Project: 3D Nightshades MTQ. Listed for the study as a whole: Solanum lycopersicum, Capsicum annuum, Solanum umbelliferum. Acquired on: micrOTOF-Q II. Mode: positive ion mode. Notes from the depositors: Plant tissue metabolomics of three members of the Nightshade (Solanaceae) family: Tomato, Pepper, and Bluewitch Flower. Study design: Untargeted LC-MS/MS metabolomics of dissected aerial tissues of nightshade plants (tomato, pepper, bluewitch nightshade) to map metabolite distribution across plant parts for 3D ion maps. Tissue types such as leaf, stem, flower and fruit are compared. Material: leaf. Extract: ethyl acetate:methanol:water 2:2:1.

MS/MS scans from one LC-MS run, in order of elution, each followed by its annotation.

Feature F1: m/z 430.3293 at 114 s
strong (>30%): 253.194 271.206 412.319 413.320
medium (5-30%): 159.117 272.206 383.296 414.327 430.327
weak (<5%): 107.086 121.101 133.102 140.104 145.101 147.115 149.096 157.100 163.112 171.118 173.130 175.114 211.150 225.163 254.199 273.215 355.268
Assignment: Peaks explained: 412.319 C27H42NO2+, 271.206 C19H27O+, 253.194 C19H25+. Likely formula C27H43NO3 ([M+H]+, ion C27H44NO3+).
Candidates for C27H43NO3 [M+H]+, with the chance of each: CC1CNC2(OC3CC4C5CC=C6CC(O)CCC6(C)C5CCC4(C)C3C2C)C(O)C1 0.08 | CC1C2C(CC3C4CC=C5CC(O)CCC5(C)C4CCC32C)OC12CCC(CO)CN2 0.03 | not listed 0.89

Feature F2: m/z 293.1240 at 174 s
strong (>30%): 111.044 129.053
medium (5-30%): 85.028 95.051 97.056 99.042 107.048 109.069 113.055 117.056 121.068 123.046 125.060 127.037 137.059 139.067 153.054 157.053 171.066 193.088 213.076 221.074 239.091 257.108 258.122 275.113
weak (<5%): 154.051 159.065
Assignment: Assigned ions: 239.091 C12H15O5+, 171.066 C8H11O4+, 153.054 C8H9O3+, 129.053 C6H9O3+, 111.044 C6H7O2+, 99.042 C5H7O2+. Ion formula C12H21O8+; adduct and structure open.

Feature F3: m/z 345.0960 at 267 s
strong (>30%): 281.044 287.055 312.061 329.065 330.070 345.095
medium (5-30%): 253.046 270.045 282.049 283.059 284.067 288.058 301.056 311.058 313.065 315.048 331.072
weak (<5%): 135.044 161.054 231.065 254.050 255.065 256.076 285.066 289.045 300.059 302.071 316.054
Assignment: Fragment formulas: 329.065 C17H13O7+, 287.055 C15H11O6+, 281.044 C16H9O5+. [M+H]+ of C18H16O7: santin, COc1ccc(-c2oc3cc(O)c(OC)c(O)c3c(=O)c2OC)cc1, or an isomer much like it. Class: Flavonoids.
Candidates for C18H16O7 [M+H]+, with the chance of each: santin, COc1ccc(-c2oc3cc(O)c(OC)c(O)c3c(=O)c2OC)cc1 0.44 | not listed 0.56

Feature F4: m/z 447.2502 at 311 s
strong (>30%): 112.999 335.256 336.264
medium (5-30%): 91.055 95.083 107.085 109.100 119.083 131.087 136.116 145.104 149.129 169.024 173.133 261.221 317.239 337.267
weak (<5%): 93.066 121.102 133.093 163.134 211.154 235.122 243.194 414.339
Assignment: Fragment formulas: 335.256 C21H35O3+, 169.024 C4H10O5P+, 112.999 CH6O4P+. Likely formula C22H39O7P ([M+H]+, ion C22H40O7P+). Class: Glycerophospholipids.
Candidates for C22H39O7P [M+H]+, with the chance of each: CCC=CCC=CCC=CCCCCCCCC(=O)OCC(O)COP(=O)(O)OC (in silico) 0.20 | CCC=CCC=CCC=CCCCCCCCC(=O)OC(CO)COP(=O)(O)OC (in silico) 0.03 | not listed 0.77

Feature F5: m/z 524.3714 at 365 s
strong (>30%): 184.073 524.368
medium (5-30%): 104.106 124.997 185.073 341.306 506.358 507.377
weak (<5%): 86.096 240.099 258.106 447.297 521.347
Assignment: Peaks explained: 506.358 C26H53NO6P+, 341.306 C21H41O3+, 104.106 C5H14NO+. Ion formula C26H55NO7P+; adduct and structure open.

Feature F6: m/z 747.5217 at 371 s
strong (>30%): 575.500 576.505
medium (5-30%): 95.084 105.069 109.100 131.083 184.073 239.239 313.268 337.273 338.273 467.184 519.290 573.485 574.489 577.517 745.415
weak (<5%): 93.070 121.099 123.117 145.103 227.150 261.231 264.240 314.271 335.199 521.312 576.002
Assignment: Likely formula C40H75O10P ([M+H]+, ion C40H76O10P+).

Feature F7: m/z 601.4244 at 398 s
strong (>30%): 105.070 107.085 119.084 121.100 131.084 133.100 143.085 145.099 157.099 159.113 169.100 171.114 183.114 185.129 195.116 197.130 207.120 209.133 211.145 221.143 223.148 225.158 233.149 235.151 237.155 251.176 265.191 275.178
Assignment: Ion formula C40H57O4+; adduct and structure open.

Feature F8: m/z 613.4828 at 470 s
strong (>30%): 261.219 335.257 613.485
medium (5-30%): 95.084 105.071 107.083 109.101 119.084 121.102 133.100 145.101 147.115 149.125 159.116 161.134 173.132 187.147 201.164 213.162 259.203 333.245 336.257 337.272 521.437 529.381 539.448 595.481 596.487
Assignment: Likely formula C39H64O5 ([M+H]+, ion C39H65O5+).

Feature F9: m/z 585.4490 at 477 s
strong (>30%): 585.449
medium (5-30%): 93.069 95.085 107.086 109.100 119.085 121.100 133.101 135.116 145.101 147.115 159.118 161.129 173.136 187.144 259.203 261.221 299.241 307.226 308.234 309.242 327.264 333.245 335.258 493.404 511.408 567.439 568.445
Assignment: Ion formula probably C37H61O5+.

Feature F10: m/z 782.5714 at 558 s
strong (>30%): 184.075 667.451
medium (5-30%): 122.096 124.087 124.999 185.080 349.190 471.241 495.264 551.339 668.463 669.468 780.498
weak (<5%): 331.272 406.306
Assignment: Peaks explained: 668.463 C37H67NO7P+, 122.096 C8H12N+. Lipid PC 36:4 (C44H80NO8P, [M+H]+); chains and positions are not fixed.

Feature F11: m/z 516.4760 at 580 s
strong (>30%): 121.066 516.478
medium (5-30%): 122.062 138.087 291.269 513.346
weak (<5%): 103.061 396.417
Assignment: Ion formula C34H62NO2+; adduct and structure open.

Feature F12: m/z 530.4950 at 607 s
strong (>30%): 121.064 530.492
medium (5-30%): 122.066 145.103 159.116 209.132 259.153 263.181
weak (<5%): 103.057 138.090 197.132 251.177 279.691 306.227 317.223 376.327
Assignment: Fragment formulas: 159.116 C12H15+, 121.064 C8H9O+. Ion formula C35H64NO2+; adduct and structure open.

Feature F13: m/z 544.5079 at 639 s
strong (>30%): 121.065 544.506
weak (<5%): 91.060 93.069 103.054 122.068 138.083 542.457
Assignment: Ion formula C36H66NO2+; adduct and structure open. Class: Phenols.
